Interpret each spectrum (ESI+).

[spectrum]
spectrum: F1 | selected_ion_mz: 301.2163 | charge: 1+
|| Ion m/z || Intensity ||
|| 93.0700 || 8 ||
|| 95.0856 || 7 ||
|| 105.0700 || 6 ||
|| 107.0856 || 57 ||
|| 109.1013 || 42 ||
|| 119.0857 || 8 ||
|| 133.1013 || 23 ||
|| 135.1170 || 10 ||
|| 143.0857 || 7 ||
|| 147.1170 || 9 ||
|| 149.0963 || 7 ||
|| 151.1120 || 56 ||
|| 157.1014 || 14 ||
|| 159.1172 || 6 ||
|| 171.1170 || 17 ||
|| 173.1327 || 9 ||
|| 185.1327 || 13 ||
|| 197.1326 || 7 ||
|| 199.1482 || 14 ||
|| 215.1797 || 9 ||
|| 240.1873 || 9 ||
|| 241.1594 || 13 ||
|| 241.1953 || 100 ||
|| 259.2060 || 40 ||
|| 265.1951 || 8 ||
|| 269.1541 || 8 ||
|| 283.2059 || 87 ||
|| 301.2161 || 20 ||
Composition C20H29O2+; not identified further. Confidence 1.00. Retention 10.3 min.
Fragment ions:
- 301.2161: C20H29O2+ precursor
- 283.2059: C20H27O+ loss of H2O
- 265.1951: C20H25+ loss of 2 H2O
- 259.2060: C18H27O+ loss of C2H2O
- 241.1953: C18H25+ loss of C2H4O2
- 241.1594: C17H21O+ loss of C3H8O
- 215.1797: C16H23+ loss of C4H6O2
- 199.1482: C15H19+ loss of C5H10O2
- 197.1326: C15H17+ loss of C5H12O2
- 185.1327: C14H17+ loss of C6H12O2
- 173.1327: C13H17+ loss of C7H12O2
- 171.1170: C13H15+ loss of C7H14O2
- 159.1172: C12H15+ loss of C8H14O2
- 157.1014: C12H13+ loss of C8H16O2
- 151.1120: C10H15O+ loss of C10H14O
- 149.0963: C10H13O+ loss of C10H16O
- 147.1170: C11H15+ loss of C9H14O2
- 143.0857: C11H11+ loss of C9H18O2
- 135.1170: C10H15+ loss of C10H14O2
- 133.1013: C10H13+ loss of C10H16O2
- 119.0857: C9H11+ loss of C11H18O2
- 109.1013: C8H13+ loss of C12H16O2
- 107.0856: C8H11+ loss of C12H18O2
- 105.0700: C8H9+ loss of C12H20O2
- 95.0856: C7H11+
- 93.0700: C7H9+

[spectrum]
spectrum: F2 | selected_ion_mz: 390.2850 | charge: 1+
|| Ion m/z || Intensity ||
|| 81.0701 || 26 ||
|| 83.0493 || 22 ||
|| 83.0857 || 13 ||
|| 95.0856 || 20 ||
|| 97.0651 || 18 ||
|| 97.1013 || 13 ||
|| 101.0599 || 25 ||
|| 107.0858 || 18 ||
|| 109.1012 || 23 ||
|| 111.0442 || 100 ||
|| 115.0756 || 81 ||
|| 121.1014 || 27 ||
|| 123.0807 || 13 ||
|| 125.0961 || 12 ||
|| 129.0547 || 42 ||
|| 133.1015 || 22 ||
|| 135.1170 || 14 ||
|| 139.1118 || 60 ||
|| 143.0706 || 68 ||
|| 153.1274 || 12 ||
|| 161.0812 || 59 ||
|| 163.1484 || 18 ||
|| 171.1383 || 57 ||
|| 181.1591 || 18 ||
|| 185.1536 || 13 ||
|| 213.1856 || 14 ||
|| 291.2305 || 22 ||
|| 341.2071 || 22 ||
Ion C20H40NO6+, likely [M+NH4]+ of C20H36O6; structure open. Class: Fatty Acyls. Confidence 0.95. Retention 10.7 min.
Fragment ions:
- 213.1856: C13H25O2+ loss of C7H15NO4
- 185.1536: C11H21O2+
- 181.1591: C12H21O+
- 171.1383: C10H19O2+
- 163.1484: C12H19+
- 161.0812: C7H13O4+
- 153.1274: C10H17O+
- 143.0706: C7H11O3+
- 139.1118: C9H15O+
- 135.1170: C10H15+
- 133.1015: C10H13+
- 129.0547: C6H9O3+
- 125.0961: C8H13O+
- 123.0807: C8H11O+
- 121.1014: C9H13+
- 115.0756: C6H11O2+
- 111.0442: C6H7O2+
- 109.1012: C8H13+
- 107.0858: C8H11+
- 101.0599: C5H9O2+
- 97.1013: C7H13+
- 97.0651: C6H9O+
- 95.0856: C7H11+
- 83.0857: C6H11+
- 83.0493: C5H7O+
- 81.0701: C6H9+

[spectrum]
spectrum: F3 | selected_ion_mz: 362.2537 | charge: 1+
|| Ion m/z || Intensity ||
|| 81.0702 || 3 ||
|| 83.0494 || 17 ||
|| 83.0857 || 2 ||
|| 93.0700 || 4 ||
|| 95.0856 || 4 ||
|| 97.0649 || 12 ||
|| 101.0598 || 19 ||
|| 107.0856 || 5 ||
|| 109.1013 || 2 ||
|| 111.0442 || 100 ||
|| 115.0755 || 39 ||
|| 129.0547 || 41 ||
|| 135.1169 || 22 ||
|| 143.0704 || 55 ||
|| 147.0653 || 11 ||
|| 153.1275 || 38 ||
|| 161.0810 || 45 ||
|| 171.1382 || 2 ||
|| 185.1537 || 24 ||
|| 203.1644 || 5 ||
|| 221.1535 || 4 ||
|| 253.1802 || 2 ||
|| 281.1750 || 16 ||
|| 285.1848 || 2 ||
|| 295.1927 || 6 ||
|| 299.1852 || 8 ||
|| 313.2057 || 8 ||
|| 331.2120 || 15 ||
Ion C18H36NO6+, likely [M+NH4]+ of C18H32O6; structure open. Class: Fatty Acyls. Confidence 1.00. Retention 10.3 min.
Fragment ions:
- 331.2120: C17H31O6+ loss of CH5N
- 299.1852: C16H27O5+ loss of C2H9NO
- 281.1750: C16H25O4+ loss of C2H11NO2
- 203.1644: C11H23O3+ loss of C7H13NO3
- 185.1537: C11H21O2+ loss of C7H15NO4
- 161.0810: C7H13O4+
- 153.1275: C10H17O+
- 147.0653: C6H11O4+
- 143.0704: C7H11O3+
- 135.1169: C10H15+
- 129.0547: C6H9O3+
- 115.0755: C6H11O2+
- 111.0442: C6H7O2+
- 107.0856: C8H11+
- 101.0598: C5H9O2+
- 97.0649: C6H9O+
- 95.0856: C7H11+
- 93.0700: C7H9+
- 83.0494: C5H7O+

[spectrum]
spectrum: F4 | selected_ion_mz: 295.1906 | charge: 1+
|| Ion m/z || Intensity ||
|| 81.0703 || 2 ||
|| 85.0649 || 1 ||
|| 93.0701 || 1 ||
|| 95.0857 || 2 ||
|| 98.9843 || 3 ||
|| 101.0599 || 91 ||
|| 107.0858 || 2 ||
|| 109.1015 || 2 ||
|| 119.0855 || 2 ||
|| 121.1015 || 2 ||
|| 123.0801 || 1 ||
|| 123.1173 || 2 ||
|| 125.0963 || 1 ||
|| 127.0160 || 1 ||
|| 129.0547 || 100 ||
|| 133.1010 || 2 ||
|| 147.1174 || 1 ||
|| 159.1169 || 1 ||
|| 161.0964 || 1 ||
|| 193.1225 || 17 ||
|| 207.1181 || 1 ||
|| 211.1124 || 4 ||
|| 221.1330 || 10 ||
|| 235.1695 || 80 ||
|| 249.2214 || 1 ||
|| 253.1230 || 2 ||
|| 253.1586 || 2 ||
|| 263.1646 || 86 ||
Ion C17H27O4+, likely [M+H]+ of C17H26O4; structure open. Confidence 0.96. Retention 10.6 min.
Fragment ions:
- 263.1646: C16H23O3+ loss of CH4O
- 235.1695: C15H23O2+ loss of C2H4O2
- 193.1225: C12H17O2+ loss of C5H10O2
- 129.0547: C6H9O3+ loss of C11H18O
- 101.0599: C5H9O2+ loss of C12H18O2

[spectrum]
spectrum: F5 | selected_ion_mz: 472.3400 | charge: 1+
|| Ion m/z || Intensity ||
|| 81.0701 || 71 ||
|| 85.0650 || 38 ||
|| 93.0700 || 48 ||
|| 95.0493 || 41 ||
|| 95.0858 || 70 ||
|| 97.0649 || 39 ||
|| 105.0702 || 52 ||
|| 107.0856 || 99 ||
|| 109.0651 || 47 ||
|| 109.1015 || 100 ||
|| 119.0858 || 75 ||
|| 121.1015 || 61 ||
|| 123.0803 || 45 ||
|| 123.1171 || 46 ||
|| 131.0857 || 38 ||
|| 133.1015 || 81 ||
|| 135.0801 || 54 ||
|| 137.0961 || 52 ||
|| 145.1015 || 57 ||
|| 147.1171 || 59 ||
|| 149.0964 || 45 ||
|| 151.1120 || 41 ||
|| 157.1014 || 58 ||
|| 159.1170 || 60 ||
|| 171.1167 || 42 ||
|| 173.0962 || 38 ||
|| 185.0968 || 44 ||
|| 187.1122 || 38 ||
Composition C27H47NNaO4+; not identified further. Another ion of the same compound would help confirm this. Confidence 0.96. Retention 10.4 min.
Fragment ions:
- 187.1122: C13H15O+
- 185.0968: C13H13O+
- 173.0962: C12H13O+
- 171.1167: C13H15+
- 159.1170: C12H15+
- 157.1014: C12H13+
- 151.1120: C10H15O+
- 149.0964: C10H13O+
- 147.1171: C11H15+
- 145.1015: C11H13+
- 137.0961: C9H13O+
- 135.0801: C9H11O+
- 133.1015: C10H13+
- 131.0857: C10H11+
- 123.1171: C9H15+
- 123.0803: C8H11O+
- 121.1015: C9H13+
- 119.0858: C9H11+
- 109.1015: C8H13+
- 109.0651: C7H9O+
- 107.0856: C8H11+
- 105.0702: C8H9+
- 97.0649: C6H9O+
- 95.0858: C7H11+
- 95.0493: C6H7O+
- 93.0700: C7H9+
- 85.0650: C5H9O+
- 81.0701: C6H9+

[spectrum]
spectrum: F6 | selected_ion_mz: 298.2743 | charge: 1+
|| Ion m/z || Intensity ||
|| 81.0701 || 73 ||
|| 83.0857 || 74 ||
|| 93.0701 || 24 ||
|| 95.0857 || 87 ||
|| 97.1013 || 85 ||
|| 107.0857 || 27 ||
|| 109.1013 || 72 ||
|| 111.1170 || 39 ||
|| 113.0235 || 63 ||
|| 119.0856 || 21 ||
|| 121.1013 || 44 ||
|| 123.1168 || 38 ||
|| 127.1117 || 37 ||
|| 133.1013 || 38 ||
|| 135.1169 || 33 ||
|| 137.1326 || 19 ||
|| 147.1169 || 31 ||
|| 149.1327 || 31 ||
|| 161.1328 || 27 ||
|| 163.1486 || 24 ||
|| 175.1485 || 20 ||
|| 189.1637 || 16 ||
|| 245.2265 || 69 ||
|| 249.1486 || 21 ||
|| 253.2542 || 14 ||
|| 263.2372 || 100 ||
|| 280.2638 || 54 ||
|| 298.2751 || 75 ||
Composition C18H36NO2+; not identified further. Class: Fatty Acyls. Confidence 1.00. Retention 10.3 min.
Fragment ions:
- 298.2751: C18H36NO2+ precursor
- 280.2638: C18H34NO+ loss of H2O
- 263.2372: C18H31O+ loss of H2O + NH3
- 245.2265: C18H29+ loss of 2 H2O + NH3
- 163.1486: C12H19+ loss of C6H17NO2
- 161.1328: C12H17+ loss of C6H19NO2
- 149.1327: C11H17+ loss of C7H19NO2
- 147.1169: C11H15+ loss of C7H21NO2
- 137.1326: C10H17+ loss of C8H19NO2
- 135.1169: C10H15+ loss of C8H21NO2
- 133.1013: C10H13+ loss of C8H23NO2
- 127.1117: C8H15O+ loss of C10H21NO
- 123.1168: C9H15+ loss of C9H21NO2
- 121.1013: C9H13+ loss of C9H23NO2
- 119.0856: C9H11+ loss of C9H25NO2
- 111.1170: C8H15+ loss of C10H21NO2
- 109.1013: C8H13+ loss of C10H23NO2
- 107.0857: C8H11+ loss of C10H25NO2
- 97.1013: C7H13+
- 95.0857: C7H11+
- 93.0701: C7H9+
- 83.0857: C6H11+
- 81.0701: C6H9+

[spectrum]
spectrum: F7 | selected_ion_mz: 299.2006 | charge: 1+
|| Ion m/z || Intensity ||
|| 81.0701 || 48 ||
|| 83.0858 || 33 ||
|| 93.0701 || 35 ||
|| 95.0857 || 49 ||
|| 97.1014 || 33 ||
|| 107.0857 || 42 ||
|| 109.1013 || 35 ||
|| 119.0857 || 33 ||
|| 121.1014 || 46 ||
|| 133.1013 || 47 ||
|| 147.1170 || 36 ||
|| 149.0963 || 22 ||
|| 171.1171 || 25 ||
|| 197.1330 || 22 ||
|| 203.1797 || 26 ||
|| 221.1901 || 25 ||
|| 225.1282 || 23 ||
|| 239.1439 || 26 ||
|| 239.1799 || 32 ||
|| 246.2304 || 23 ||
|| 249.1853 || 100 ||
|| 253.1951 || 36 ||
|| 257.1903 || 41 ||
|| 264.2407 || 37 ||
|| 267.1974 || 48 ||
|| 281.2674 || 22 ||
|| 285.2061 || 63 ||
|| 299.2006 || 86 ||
Composition C20H27O2+; not identified further. Confidence 1.00. Retention 10.4 min.
Fragment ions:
- 299.2006: C20H27O2+ precursor
- 257.1903: C18H25O+ loss of C2H2O
- 253.1951: C19H25+ loss of CH2O2
- 249.1853: C16H25O2+ loss of C4H2
- 239.1799: C18H23+ loss of C2H4O2
- 239.1439: C17H19O+ loss of C3H8O
- 225.1282: C16H17O+ loss of C4H10O
- 203.1797: C15H23+ loss of C5H4O2
- 197.1330: C15H17+ loss of C5H10O2
- 171.1171: C13H15+ loss of C7H12O2
- 149.0963: C10H13O+ loss of C10H14O
- 147.1170: C11H15+ loss of C9H12O2
- 133.1013: C10H13+ loss of C10H14O2
- 121.1014: C9H13+ loss of C11H14O2
- 119.0857: C9H11+ loss of C11H16O2
- 109.1013: C8H13+ loss of C12H14O2
- 107.0857: C8H11+ loss of C12H16O2
- 97.1014: C7H13+
- 95.0857: C7H11+
- 93.0701: C7H9+
- 83.0858: C6H11+
- 81.0701: C6H9+

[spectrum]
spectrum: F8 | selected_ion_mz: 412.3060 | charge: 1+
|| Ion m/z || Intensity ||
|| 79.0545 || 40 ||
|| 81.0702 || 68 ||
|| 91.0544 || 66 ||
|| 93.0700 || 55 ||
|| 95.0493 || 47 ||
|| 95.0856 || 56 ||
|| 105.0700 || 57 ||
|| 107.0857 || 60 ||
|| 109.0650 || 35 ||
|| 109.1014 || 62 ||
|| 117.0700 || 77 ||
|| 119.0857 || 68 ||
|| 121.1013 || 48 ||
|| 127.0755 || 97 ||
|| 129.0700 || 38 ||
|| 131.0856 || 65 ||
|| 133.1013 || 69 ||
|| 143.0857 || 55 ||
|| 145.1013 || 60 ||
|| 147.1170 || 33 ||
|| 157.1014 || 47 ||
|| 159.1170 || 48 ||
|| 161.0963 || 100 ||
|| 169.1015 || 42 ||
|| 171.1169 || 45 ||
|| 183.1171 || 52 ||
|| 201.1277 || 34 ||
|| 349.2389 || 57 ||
Ion C23H42NO5+, likely [M+NH4]+ of C23H38O5; structure open. Confidence 0.91. Retention 10.3 min.
Fragment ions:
- 201.1277: C14H17O+
- 183.1171: C14H15+
- 171.1169: C13H15+
- 169.1015: C13H13+
- 161.0963: C11H13O+
- 159.1170: C12H15+
- 157.1014: C12H13+
- 147.1170: C11H15+
- 145.1013: C11H13+
- 143.0857: C11H11+
- 133.1013: C10H13+
- 131.0856: C10H11+
- 129.0700: C10H9+
- 127.0755: C7H11O2+
- 121.1013: C9H13+
- 119.0857: C9H11+
- 117.0700: C9H9+
- 109.1014: C8H13+
- 109.0650: C7H9O+
- 107.0857: C8H11+
- 105.0700: C8H9+
- 95.0856: C7H11+
- 95.0493: C6H7O+
- 93.0700: C7H9+
- 91.0544: C7H7+
- 81.0702: C6H9+
- 79.0545: C6H7+

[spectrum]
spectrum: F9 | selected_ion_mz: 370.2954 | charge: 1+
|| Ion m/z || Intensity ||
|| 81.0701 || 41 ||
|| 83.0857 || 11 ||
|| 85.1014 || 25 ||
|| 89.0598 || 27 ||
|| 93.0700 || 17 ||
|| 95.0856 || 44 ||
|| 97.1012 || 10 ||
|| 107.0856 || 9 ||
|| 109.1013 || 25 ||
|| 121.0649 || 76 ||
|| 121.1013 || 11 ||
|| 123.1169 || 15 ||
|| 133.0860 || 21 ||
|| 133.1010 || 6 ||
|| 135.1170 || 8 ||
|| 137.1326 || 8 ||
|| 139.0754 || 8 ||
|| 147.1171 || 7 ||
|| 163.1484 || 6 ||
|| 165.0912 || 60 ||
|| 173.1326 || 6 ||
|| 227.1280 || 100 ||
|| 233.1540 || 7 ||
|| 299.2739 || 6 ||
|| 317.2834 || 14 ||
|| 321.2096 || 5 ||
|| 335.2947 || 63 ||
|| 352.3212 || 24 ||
Composition C21H40NO4+; not identified further. Confidence 0.96. Retention 10.6 min.
Fragment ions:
- 227.1280: C12H19O4+ loss of C9H21N
- 173.1326: C13H17+ loss of C8H23NO4
- 165.0912: C10H13O2+
- 163.1484: C12H19+
- 147.1171: C11H15+
- 139.0754: C8H11O2+
- 137.1326: C10H17+
- 135.1170: C10H15+
- 133.1010: C10H13+
- 123.1169: C9H15+
- 121.1013: C9H13+
- 121.0649: C8H9O+
- 109.1013: C8H13+
- 107.0856: C8H11+
- 97.1012: C7H13+
- 95.0856: C7H11+
- 93.0700: C7H9+
- 85.1014: C6H13+
- 83.0857: C6H11+
- 81.0701: C6H9+

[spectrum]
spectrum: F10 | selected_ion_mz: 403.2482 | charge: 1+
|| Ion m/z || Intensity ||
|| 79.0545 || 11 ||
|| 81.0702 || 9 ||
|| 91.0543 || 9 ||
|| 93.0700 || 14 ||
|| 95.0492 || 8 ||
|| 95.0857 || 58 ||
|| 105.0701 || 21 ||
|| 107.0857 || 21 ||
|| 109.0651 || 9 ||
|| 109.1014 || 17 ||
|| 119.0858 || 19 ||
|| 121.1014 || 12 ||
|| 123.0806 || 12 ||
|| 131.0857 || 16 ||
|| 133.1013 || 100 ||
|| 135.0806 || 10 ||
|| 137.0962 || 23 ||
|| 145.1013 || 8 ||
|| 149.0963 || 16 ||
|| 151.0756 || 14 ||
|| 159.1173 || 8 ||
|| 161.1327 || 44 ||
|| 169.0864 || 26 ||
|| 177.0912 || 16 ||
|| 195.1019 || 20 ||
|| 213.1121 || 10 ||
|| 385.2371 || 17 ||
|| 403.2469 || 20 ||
Composition C24H35O5+; not identified further. Confidence 1.00. Retention 10.4 min.
Fragment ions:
- 403.2469: C24H35O5+ precursor
- 385.2371: C24H33O4+ loss of H2O
- 213.1121: C11H17O4+ loss of C13H18O
- 195.1019: C11H15O3+
- 177.0912: C11H13O2+
- 169.0864: C9H13O3+
- 161.1327: C12H17+
- 159.1173: C12H15+
- 151.0756: C9H11O2+
- 149.0963: C10H13O+
- 145.1013: C11H13+
- 137.0962: C9H13O+
- 135.0806: C9H11O+
- 133.1013: C10H13+
- 131.0857: C10H11+
- 123.0806: C8H11O+
- 121.1014: C9H13+
- 119.0858: C9H11+
- 109.1014: C8H13+
- 109.0651: C7H9O+
- 107.0857: C8H11+
- 105.0701: C8H9+
- 95.0857: C7H11+
- 95.0492: C6H7O+
- 93.0700: C7H9+
- 91.0543: C7H7+
- 81.0702: C6H9+
- 79.0545: C6H7+

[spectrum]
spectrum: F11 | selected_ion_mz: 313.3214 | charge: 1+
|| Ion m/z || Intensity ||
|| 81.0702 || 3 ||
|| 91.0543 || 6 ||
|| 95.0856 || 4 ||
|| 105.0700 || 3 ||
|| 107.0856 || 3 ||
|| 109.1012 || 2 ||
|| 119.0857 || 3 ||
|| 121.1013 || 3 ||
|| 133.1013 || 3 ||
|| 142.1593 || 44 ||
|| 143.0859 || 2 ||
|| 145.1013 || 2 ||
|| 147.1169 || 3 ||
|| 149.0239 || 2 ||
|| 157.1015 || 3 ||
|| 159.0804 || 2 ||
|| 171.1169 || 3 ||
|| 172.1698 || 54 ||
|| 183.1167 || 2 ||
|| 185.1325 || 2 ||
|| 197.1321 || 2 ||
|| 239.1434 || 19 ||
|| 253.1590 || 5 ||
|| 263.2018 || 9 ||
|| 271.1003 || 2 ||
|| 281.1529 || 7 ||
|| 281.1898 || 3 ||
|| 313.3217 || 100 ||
Ion C19H41N2O+, likely [M+H]+ of C19H40N2O; structure open. Class: Carboxylic acids and derivatives. Confidence 0.93. Retention 10.5 min.
Fragment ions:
- 313.3217: C19H41N2O+ precursor
- 172.1698: C10H22NO+ loss of C9H19N
- 147.1169: C11H15+ loss of C8H26N2O
- 142.1593: C9H20N+ loss of C10H21NO
- 133.1013: C10H13+ loss of C9H28N2O
- 121.1013: C9H13+ loss of C10H28N2O
- 119.0857: C9H11+ loss of C10H30N2O
- 109.1012: C8H13+
- 107.0856: C8H11+
- 105.0700: C8H9+
- 95.0856: C7H11+
- 91.0543: C7H7+
- 81.0702: C6H9+

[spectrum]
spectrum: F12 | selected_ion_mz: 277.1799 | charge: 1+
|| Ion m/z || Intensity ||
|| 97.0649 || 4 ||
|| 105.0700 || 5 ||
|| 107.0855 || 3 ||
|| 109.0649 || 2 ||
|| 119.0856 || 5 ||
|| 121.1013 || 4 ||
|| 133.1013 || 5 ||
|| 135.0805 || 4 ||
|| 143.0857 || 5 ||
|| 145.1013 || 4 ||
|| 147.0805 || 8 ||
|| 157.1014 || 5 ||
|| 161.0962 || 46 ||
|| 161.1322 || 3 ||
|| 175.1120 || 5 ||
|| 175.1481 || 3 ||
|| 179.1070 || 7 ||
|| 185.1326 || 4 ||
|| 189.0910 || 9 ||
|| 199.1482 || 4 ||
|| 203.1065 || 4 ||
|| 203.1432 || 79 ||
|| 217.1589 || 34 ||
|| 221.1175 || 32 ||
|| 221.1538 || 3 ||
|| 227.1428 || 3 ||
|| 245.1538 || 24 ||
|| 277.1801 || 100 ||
Composition C17H25O3+; not identified further. Confidence 1.00. Retention 10.4 min.
Fragment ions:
- 277.1801: C17H25O3+ precursor
- 245.1538: C16H21O2+ loss of CH4O
- 221.1175: C13H17O3+ loss of C4H8
- 217.1589: C15H21O+ loss of C2H4O2
- 203.1432: C14H19O+ loss of C3H6O2
- 203.1065: C13H15O2+ loss of C4H10O
- 199.1482: C15H19+ loss of C2H6O3
- 189.0910: C12H13O2+ loss of C5H12O
- 185.1326: C14H17+ loss of C3H8O3
- 179.1070: C11H15O2+ loss of C6H10O
- 175.1120: C12H15O+ loss of C5H10O2
- 161.0962: C11H13O+ loss of C6H12O2
- 157.1014: C12H13+ loss of C5H12O3
- 147.0805: C10H11O+ loss of C7H14O2
- 145.1013: C11H13+ loss of C6H12O3
- 143.0857: C11H11+ loss of C6H14O3
- 135.0805: C9H11O+ loss of C8H14O2
- 133.1013: C10H13+ loss of C7H12O3
- 121.1013: C9H13+ loss of C8H12O3
- 119.0856: C9H11+ loss of C8H14O3
- 105.0700: C8H9+ loss of C9H16O3
- 97.0649: C6H9O+ loss of C11H16O2

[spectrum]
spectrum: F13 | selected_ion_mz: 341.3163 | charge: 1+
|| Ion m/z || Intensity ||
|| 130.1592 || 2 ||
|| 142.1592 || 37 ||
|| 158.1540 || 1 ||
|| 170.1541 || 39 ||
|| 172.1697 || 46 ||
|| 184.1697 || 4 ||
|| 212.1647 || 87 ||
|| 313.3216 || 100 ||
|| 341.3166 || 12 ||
Composition C20H41N2O2+; not identified further. Confidence 1.00. Retention 10.3 min.
Fragment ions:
- 341.3166: C20H41N2O2+ precursor
- 313.3216: C19H41N2O+ loss of CO
- 212.1647: C12H22NO2+ loss of C8H19N
- 184.1697: C11H22NO+ loss of C9H19NO
- 172.1697: C10H22NO+ loss of C10H19NO
- 170.1541: C10H20NO+ loss of C10H21NO
- 142.1592: C9H20N+ loss of C11H21NO2

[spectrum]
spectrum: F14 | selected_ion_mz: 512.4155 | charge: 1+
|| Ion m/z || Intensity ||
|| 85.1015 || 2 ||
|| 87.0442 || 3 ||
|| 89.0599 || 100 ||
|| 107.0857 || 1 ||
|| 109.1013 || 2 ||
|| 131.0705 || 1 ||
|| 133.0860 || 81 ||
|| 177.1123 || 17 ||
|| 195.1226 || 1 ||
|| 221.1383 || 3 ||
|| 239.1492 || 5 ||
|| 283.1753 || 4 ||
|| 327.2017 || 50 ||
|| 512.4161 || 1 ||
Ion C26H58NO8+, likely [M+NH4]+ of C26H54O8; structure open. Class: Organooxygen compounds. Confidence 0.96. Retention 10.5 min.
Fragment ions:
- 512.4161: C26H58NO8+ precursor
- 327.2017: C14H31O8+ loss of C12H27N
- 283.1753: C12H27O7+
- 239.1492: C10H23O6+
- 177.1123: C8H17O4+
- 133.0860: C6H13O3+
- 89.0599: C4H9O2+
Candidates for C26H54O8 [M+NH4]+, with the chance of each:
- Dodecylheptaglycol, CCCCCCCCCCCCOCCOCCOCCOCCOCCOCCOCCO, p=30%
- CCCCCCCCCCC(C)OCCOCCOCCOCCOCCOCCOCCO (in silico), p=5%
- something else, p=65%

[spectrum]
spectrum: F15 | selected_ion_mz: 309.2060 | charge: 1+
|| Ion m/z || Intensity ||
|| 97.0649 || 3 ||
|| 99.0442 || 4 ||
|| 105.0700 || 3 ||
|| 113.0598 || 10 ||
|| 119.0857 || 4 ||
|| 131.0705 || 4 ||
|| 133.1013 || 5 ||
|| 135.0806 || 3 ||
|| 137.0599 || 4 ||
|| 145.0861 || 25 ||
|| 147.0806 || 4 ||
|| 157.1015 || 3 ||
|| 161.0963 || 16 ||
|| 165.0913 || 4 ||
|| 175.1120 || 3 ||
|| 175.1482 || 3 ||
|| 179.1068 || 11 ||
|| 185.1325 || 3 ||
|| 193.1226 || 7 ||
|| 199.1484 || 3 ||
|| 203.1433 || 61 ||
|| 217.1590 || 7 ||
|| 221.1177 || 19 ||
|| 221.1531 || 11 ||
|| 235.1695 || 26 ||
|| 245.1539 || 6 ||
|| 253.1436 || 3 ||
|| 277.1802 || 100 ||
Composition C18H29O4+; not identified further. Confidence 0.97. Retention 10.5 min.
Fragment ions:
- 277.1802: C17H25O3+ loss of CH4O
- 245.1539: C16H21O2+ loss of C2H8O2
- 235.1695: C15H23O2+ loss of C3H6O2
- 221.1531: C14H21O2+ loss of C4H8O2
- 221.1177: C13H17O3+ loss of C5H12O
- 217.1590: C15H21O+ loss of C3H8O3
- 203.1433: C14H19O+ loss of C4H10O3
- 193.1226: C12H17O2+ loss of C6H12O2
- 179.1068: C11H15O2+ loss of C7H14O2
- 161.0963: C11H13O+ loss of C7H16O3
- 145.0861: C7H13O3+ loss of C11H16O
- 133.1013: C10H13+ loss of C8H16O4
- 131.0705: C6H11O3+ loss of C12H18O
- 119.0857: C9H11+ loss of C9H18O4
- 113.0598: C6H9O2+ loss of C12H20O2
- 99.0442: C5H7O2+

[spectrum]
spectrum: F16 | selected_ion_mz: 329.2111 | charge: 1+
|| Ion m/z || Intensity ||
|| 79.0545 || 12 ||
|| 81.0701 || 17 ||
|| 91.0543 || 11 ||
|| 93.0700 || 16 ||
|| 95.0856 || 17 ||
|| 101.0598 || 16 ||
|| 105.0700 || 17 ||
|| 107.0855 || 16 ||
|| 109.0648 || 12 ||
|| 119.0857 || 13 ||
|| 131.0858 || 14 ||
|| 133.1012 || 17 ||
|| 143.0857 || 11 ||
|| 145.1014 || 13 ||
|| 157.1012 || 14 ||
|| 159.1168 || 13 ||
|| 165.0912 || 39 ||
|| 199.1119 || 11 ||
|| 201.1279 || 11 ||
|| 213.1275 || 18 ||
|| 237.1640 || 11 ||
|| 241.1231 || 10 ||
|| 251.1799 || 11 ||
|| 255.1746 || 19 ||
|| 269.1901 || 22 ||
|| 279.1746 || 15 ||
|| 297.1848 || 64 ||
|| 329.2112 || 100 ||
Composition C21H29O3+; not identified further. Confidence 1.00. Retention 10.5 min.
Fragment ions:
- 329.2112: C21H29O3+ precursor
- 297.1848: C20H25O2+ loss of CH4O
- 279.1746: C20H23O+ loss of CH6O2
- 269.1901: C19H25O+ loss of C2H4O2
- 255.1746: C18H23O+ loss of C3H6O2
- 251.1799: C19H23+ loss of C2H6O3
- 241.1231: C16H17O2+ loss of C5H12O
- 237.1640: C18H21+ loss of C3H8O3
- 213.1275: C15H17O+ loss of C6H12O2
- 201.1279: C14H17O+ loss of C7H12O2
- 199.1119: C14H15O+ loss of C7H14O2
- 165.0912: C10H13O2+ loss of C11H16O
- 159.1168: C12H15+ loss of C9H14O3
- 157.1012: C12H13+ loss of C9H16O3
- 145.1014: C11H13+ loss of C10H16O3
- 143.0857: C11H11+ loss of C10H18O3
- 133.1012: C10H13+ loss of C11H16O3
- 131.0858: C10H11+ loss of C11H18O3
- 119.0857: C9H11+
- 109.0648: C7H9O+
- 107.0855: C8H11+
- 105.0700: C8H9+
- 101.0598: C5H9O2+
- 95.0856: C7H11+
- 93.0700: C7H9+
- 91.0543: C7H7+
- 81.0701: C6H9+
- 79.0545: C6H7+

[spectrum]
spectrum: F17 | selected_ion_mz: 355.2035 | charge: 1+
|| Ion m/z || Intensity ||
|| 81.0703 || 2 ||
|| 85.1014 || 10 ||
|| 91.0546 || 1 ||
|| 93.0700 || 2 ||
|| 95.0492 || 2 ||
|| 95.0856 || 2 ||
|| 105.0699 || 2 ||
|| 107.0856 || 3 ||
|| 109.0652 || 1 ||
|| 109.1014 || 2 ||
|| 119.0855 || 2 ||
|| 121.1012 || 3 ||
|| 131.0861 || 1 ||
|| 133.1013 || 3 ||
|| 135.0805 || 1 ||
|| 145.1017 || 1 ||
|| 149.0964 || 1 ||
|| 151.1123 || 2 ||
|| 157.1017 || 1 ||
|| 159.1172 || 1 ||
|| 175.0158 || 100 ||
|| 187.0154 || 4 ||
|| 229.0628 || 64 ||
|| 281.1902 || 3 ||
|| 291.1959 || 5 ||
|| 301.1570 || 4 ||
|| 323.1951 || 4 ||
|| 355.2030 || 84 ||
Ion C19H32O4P+, likely [M+H]+ of C19H31O4P; structure open. Class: Organic phosphoric acids and derivatives. Confidence 0.92. Retention 10.7 min.
Fragment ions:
- 355.2030: C19H32O4P+ precursor
- 301.1570: C15H26O4P+ loss of C4H6
- 229.0628: C10H14O4P+ loss of C9H18
- 187.0154: C7H8O4P+ loss of C12H24
- 175.0158: C6H8O4P+ loss of C13H24
- 85.1014: C6H13+

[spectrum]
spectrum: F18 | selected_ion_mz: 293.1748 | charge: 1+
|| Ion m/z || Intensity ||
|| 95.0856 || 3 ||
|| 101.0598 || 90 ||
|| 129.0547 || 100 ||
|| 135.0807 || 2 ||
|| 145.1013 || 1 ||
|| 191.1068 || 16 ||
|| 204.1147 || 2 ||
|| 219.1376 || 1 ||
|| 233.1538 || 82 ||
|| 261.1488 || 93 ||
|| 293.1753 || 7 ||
Ion C17H25O4+, likely [M+H]+ of C17H24O4; structure open. Confidence 1.00. Retention 10.5 min.
Fragment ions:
- 293.1753: C17H25O4+ precursor
- 261.1488: C16H21O3+ loss of CH4O
- 233.1538: C15H21O2+ loss of C2H4O2
- 191.1068: C12H15O2+ loss of C5H10O2
- 129.0547: C6H9O3+ loss of C11H16O
- 101.0598: C5H9O2+ loss of C12H16O2
Candidates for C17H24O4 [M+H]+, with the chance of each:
- COC(=O)CCCC(=O)c1cc(C(C)C)c(OC)cc1C, p=11%
- methyl 5-(4-ethoxy-2,3,6-trimethylphenyl)-5-oxopentanoate, CCOc1cc(C)c(C(=O)CCCC(=O)OC)c(C)c1C, p=6%
- something else, p=83%

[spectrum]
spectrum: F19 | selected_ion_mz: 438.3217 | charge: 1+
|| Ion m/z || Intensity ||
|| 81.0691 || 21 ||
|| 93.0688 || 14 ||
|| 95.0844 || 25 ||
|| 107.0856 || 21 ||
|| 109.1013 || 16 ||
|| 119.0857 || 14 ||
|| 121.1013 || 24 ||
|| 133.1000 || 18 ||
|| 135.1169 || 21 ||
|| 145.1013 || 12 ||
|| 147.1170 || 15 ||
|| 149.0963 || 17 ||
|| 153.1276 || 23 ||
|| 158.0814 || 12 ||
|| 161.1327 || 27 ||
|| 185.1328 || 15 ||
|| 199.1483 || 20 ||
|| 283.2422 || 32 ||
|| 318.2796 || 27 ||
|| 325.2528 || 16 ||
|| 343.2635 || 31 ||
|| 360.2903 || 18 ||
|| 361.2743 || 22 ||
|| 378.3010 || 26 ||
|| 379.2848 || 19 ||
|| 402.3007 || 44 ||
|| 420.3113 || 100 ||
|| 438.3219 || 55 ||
Composition C25H44NO5+; not identified further. Confidence 0.99. Retention 10.7 min.
Fragment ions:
- 438.3219: C25H44NO5+ precursor
- 420.3113: C25H42NO4+ loss of H2O
- 402.3007: C25H40NO3+ loss of 2 H2O
- 379.2848: C23H39O4+ loss of C2H5NO
- 378.3010: C23H40NO3+ loss of C2H4O2
- 361.2743: C23H37O3+ loss of C2H7NO2
- 360.2903: C23H38NO2+ loss of C2H6O3
- 343.2635: C23H35O2+ loss of C2H9NO3
- 325.2528: C23H33O+ loss of C2H11NO4
- 318.2796: C21H36NO+ loss of C4H8O4
- 199.1483: C15H19+
- 185.1328: C14H17+
- 161.1327: C12H17+
- 158.0814: C7H12NO3+
- 153.1276: C10H17O+
- 149.0963: C10H13O+
- 147.1170: C11H15+
- 145.1013: C11H13+
- 135.1169: C10H15+
- 121.1013: C9H13+
- 119.0857: C9H11+
- 109.1013: C8H13+
- 107.0856: C8H11+
- 81.0691: C6H9+

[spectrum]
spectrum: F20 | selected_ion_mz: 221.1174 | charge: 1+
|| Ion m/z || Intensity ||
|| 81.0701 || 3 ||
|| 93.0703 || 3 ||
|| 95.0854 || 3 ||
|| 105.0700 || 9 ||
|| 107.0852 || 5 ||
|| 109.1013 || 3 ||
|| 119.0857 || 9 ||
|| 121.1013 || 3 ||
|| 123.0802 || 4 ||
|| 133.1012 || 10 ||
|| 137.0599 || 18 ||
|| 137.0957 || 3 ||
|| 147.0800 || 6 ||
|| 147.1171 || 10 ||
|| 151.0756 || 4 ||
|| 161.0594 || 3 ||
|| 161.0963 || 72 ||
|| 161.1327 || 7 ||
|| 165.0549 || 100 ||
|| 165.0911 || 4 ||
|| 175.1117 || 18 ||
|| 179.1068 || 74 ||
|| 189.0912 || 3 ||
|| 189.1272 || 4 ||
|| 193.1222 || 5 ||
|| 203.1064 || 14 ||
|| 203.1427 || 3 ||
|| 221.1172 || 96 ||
Composition C13H17O3+; not identified further. Confidence 1.00. Retention 10.3 min.
Fragment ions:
- 221.1172: C13H17O3+ precursor
- 203.1064: C13H15O2+ loss of H2O
- 193.1222: C12H17O2+ loss of CO
- 179.1068: C11H15O2+ loss of C2H2O
- 175.1117: C12H15O+ loss of CH2O2
- 165.0549: C9H9O3+ loss of C4H8
- 161.0963: C11H13O+ loss of C2H4O2
- 151.0756: C9H11O2+ loss of C4H6O
- 147.1171: C11H15+ loss of C2H2O3
- 147.0800: C10H11O+ loss of C3H6O2
- 137.0599: C8H9O2+ loss of C5H8O
- 133.1012: C10H13+ loss of C3H4O3
- 119.0857: C9H11+ loss of C4H6O3
- 107.0852: C8H11+ loss of C5H6O3
- 105.0700: C8H9+ loss of C5H8O3

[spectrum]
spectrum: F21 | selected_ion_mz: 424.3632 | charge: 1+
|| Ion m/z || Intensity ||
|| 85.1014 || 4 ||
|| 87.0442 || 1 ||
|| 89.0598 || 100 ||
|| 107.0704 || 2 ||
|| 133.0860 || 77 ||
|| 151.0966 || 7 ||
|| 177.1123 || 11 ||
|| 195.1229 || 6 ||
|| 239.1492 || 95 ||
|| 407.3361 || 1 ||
[M+NH4]+ of C22H46O6: Laureth-5, CCCCCCCCCCCCOCCOCCOCCOCCOCCO, or an isomer much like it. Class: Organooxygen compounds. Confidence 0.92. Retention 10.5 min.
Fragment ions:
- 239.1492: C10H23O6+ loss of C12H27N
- 195.1229: C8H19O5+
- 151.0966: C6H15O4+
- 85.1014: C6H13+
Candidates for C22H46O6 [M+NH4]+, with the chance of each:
- Laureth-5, CCCCCCCCCCCCOCCOCCOCCOCCOCCO, p=49%
- something else, p=51%

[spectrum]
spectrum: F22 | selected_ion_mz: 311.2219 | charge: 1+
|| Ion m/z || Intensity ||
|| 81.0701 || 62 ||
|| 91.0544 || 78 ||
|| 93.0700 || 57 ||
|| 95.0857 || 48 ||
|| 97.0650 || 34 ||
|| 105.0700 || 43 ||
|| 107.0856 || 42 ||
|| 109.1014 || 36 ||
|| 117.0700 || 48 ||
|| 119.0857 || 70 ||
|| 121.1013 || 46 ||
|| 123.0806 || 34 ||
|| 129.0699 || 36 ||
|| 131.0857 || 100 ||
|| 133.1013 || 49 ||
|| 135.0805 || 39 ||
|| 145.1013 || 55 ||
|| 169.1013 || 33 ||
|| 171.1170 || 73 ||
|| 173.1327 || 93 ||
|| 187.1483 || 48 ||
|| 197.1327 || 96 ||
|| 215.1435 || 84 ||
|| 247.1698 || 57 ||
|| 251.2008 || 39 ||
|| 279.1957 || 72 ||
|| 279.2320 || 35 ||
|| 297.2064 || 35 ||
Composition C18H31O4+; not identified further. Confidence 1.00. Retention 10.4 min.
Fragment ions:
- 297.2064: C17H29O4+ loss of CH2
- 279.1957: C17H27O3+ loss of CH4O
- 251.2008: C16H27O2+ loss of C2H4O2
- 247.1698: C16H23O2+ loss of C2H8O2
- 215.1435: C15H19O+ loss of C3H12O3
- 197.1327: C15H17+ loss of C3H14O4
- 171.1170: C13H15+ loss of C5H16O4
- 169.1013: C13H13+ loss of C5H18O4
- 145.1013: C11H13+ loss of C7H18O4
- 135.0805: C9H11O+ loss of C9H20O3
- 133.1013: C10H13+ loss of C8H18O4
- 131.0857: C10H11+ loss of C8H20O4
- 129.0699: C10H9+ loss of C8H22O4
- 123.0806: C8H11O+ loss of C10H20O3
- 121.1013: C9H13+ loss of C9H18O4
- 119.0857: C9H11+ loss of C9H20O4
- 117.0700: C9H9+ loss of C9H22O4
- 109.1014: C8H13+
- 107.0856: C8H11+
- 105.0700: C8H9+
- 97.0650: C6H9O+
- 95.0857: C7H11+
- 93.0700: C7H9+
- 91.0544: C7H7+
- 81.0701: C6H9+

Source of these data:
Source given for the study: Ocean Environmental Samples
Instrument: Q Exactive
Method: Q Exactive
Title: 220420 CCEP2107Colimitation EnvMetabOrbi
